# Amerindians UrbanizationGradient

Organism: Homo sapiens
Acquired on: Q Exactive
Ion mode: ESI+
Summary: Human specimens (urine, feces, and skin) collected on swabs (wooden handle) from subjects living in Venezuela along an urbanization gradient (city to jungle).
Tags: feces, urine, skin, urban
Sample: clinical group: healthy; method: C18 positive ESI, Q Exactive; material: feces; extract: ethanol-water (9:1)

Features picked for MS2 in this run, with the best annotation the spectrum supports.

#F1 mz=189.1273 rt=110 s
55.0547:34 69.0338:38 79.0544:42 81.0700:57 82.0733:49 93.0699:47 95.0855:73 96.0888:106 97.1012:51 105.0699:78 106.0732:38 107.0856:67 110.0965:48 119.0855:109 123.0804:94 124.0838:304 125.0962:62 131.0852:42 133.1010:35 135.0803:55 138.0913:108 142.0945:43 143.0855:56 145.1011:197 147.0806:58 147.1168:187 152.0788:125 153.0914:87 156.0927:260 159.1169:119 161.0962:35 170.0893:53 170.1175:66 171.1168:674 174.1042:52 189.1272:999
Composition C13H17O+; not identified further.

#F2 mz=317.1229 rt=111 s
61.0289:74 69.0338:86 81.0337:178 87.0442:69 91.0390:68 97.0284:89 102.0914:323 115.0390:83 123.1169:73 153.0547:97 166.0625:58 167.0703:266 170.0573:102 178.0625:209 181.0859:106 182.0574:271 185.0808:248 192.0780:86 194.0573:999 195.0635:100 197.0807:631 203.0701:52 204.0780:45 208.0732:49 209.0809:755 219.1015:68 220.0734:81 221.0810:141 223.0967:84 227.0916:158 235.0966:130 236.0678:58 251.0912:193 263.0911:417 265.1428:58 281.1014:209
Likely formula C14H20O8 ([M+H]+, ion C14H21O8+).

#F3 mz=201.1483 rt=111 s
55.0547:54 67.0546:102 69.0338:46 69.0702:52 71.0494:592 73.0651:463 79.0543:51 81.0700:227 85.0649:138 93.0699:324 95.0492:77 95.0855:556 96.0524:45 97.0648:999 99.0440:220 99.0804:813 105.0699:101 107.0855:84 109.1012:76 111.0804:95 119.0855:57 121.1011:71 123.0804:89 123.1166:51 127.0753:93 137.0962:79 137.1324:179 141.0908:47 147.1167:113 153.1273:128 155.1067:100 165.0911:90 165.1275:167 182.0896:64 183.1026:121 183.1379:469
Likely formula C11H20O3 ([M+H]+, ion C11H21O3+).

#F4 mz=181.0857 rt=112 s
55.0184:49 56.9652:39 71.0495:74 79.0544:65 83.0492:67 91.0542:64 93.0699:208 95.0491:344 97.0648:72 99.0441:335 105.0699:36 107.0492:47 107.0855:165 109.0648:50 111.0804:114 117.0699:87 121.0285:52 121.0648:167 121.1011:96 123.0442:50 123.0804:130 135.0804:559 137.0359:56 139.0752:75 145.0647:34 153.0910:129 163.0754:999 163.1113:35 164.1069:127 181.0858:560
Composition C10H13O3+; not identified further.

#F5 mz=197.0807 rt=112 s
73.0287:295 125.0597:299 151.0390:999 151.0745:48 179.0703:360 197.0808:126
Composition C10H13O4+; not identified further. Likely class: Organooxygen compounds.

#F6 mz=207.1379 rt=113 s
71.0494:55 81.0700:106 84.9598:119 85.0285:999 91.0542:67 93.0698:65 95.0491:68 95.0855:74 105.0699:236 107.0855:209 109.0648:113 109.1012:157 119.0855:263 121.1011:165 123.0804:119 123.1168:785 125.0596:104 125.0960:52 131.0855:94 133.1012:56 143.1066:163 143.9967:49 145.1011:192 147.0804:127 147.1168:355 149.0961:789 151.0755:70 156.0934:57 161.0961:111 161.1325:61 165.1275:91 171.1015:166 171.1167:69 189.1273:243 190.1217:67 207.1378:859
Composition C13H19O2+; not identified further.

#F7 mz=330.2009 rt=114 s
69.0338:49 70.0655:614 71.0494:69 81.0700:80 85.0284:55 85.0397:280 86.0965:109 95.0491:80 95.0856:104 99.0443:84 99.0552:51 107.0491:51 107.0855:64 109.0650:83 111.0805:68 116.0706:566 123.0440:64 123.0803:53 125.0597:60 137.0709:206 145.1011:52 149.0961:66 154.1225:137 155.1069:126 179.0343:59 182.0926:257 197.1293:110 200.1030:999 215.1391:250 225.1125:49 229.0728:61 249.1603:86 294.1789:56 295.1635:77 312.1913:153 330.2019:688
Composition C15H28N3O5+; not identified further.

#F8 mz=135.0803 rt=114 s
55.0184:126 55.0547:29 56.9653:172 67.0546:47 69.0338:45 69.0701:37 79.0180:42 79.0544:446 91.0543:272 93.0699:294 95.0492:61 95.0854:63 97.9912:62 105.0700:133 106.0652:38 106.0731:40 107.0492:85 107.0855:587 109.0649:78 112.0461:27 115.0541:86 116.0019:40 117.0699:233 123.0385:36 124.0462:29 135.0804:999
Composition C9H11O+; not identified further. Possibly an in-source product of F4.

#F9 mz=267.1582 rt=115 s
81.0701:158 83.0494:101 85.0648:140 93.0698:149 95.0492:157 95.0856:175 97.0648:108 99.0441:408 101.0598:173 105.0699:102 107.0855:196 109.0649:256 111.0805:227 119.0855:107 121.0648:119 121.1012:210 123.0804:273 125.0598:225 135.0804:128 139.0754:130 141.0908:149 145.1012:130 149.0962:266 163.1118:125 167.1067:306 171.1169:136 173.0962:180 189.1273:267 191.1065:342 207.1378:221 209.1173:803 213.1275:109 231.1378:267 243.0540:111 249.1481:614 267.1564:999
Composition C15H23O4+; not identified further.

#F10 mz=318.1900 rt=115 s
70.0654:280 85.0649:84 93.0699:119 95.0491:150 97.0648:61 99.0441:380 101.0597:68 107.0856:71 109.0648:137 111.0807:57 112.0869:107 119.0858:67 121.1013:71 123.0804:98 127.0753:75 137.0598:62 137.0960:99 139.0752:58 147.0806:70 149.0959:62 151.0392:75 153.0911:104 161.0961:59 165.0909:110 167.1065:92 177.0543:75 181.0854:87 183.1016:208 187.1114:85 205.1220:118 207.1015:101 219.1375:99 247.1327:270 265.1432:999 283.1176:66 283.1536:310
Composition C15H28NO6+; not identified further.

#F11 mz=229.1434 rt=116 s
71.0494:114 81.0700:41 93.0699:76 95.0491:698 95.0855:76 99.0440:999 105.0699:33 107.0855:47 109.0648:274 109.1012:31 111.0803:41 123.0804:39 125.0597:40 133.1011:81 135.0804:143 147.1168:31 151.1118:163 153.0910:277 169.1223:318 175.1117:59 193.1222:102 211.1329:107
Likely formula C12H20O4 ([M+H]+, ion C12H21O4+).

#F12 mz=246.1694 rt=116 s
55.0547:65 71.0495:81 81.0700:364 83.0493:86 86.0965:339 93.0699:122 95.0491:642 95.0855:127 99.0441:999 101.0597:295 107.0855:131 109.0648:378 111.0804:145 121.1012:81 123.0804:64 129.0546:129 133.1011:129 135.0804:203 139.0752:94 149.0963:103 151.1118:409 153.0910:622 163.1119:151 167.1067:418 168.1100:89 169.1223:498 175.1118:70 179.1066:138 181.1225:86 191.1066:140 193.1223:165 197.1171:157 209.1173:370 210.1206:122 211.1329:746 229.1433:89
Composition C12H24NO4+; not identified further.

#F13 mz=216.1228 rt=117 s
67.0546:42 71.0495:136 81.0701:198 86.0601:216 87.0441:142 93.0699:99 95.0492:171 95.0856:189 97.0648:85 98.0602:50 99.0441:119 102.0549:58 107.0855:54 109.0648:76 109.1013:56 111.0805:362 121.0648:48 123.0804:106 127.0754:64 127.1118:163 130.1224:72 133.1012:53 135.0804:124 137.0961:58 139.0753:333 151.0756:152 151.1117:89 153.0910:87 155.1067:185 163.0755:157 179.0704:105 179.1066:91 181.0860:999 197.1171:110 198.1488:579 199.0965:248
Composition C10H18NO4+; not identified further.

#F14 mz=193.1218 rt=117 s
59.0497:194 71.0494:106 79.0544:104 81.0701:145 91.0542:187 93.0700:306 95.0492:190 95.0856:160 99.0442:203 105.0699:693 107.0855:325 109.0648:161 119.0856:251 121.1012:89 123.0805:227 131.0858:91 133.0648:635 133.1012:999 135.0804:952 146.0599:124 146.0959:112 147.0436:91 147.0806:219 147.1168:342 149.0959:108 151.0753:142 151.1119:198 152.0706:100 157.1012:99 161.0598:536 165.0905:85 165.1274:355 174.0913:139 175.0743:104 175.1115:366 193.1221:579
Composition C12H17O2+; not identified further.

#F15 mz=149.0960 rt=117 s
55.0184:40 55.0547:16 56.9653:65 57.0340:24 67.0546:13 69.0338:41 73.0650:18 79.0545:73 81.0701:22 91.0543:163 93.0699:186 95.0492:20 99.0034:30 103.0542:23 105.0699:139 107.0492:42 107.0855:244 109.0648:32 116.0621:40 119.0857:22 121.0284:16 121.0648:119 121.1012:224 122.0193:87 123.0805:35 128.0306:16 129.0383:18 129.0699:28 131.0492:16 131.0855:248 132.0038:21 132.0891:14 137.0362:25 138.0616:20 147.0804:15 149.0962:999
Composition C10H13O+; not identified further.

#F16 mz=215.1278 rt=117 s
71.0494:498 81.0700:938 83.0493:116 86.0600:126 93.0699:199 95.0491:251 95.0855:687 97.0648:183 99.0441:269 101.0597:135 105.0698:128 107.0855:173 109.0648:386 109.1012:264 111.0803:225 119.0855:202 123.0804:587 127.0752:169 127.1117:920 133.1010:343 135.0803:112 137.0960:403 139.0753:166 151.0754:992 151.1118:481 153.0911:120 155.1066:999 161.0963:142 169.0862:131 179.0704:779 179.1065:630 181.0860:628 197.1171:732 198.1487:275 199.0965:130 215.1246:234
Composition C11H19O4+; not identified further.

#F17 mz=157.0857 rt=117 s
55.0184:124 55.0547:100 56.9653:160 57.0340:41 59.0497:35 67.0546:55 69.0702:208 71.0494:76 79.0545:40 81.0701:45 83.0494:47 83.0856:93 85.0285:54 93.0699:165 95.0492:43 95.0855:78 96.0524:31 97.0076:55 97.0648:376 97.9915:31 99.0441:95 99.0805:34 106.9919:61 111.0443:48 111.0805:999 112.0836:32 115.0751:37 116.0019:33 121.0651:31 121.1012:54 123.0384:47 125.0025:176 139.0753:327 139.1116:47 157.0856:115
Composition C8H13O3+; not identified further.

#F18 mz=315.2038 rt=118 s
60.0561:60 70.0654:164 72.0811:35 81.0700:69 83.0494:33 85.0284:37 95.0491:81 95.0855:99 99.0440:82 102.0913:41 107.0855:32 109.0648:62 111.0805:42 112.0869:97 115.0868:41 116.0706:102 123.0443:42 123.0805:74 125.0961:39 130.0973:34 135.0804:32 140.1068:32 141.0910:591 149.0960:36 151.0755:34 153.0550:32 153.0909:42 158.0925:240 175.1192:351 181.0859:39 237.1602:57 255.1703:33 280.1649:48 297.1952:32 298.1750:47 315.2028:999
Likely formula C14H26N4O4 ([M+H]+, ion C14H27N4O4+).
Structure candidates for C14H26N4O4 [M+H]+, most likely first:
- CCCCC(=O)CCC(=O)NC(CCCNC(=N)N)C(=O)O (in silico) 0.17
- not listed 0.83
